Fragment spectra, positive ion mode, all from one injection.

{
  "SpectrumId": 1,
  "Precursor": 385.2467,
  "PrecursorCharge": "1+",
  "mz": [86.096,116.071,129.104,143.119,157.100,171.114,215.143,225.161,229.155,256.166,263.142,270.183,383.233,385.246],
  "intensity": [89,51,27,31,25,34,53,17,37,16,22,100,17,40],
  "ann": ["C5H12N+","C5H10NO2+","C6H13N2O+","C7H15N2O+","C7H13N2O2+","C8H15N2O2+","C15H19O+","C12H21N2O2+","C11H21N2O3+","C12H22N3O3+","","C13H24N3O3+","","C18H33N4O5+ precursor"]
}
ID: C18H33N4O5+; most likely C18H32N4O5 as [M+H]+. No structure assigned. Observed at 2.8 min.

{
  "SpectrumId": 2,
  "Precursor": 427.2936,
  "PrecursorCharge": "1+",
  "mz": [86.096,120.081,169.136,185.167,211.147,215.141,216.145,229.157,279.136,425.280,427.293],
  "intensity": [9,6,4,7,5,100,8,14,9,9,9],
  "ann": ["C5H12N+","C8H10N+","C9H17N2O+","C10H21N2O+","","","","","","","C21H39N4O5+ precursor"]
}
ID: C21H39N4O5+; most likely C21H38N4O5 as [M+H]+. No structure assigned. Likely class: Polypeptides. Observed at 2.8 min.

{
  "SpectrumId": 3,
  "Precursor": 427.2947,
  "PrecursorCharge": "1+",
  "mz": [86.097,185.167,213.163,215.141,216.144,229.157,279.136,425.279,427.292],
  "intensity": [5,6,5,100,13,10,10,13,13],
  "ann": ["C5H12N+","C10H21N2O+","","C10H19N2O3+","","","","","C21H39N4O5+ precursor"]
}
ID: C21H39N4O5+; most likely C21H38N4O5 as [M+H]+. No structure assigned. Likely class: Polypeptides. Observed at 2.8 min.
Structure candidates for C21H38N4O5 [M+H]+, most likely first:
CC(C)CC(NC(=O)C(N)C(C)C)C(=O)N1CCCC1C(=O)NC(C(=O)O)C(C)C 0.08
CCC(C)C(NC(=O)C(N)C(C)C)C(=O)N1CCCC1C(=O)NC(C(=O)O)C(C)C (in silico) 0.05
CC(C)CC(N)C(=O)NC(C(=O)N1CCCC1C(=O)NC(C(=O)O)C(C)C)C(C)C (in silico) 0.04
CCC(C)C(N)C(=O)NC(C(=O)N1CCCC1C(=O)NC(C(=O)O)C(C)C)C(C)C (in silico) 0.03
not listed 0.80

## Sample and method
Source: Mus musculus
Acquired on: maXis
Run details: health: SI, NASH, obese; extract: ethanol-water (9:1); time: 11 months; method: reverse phase C18, ESI positive, maXis Impact HD; antibiotics: none; treatment: high-fat diet; strain: C57Bl/6; material: feces
Title: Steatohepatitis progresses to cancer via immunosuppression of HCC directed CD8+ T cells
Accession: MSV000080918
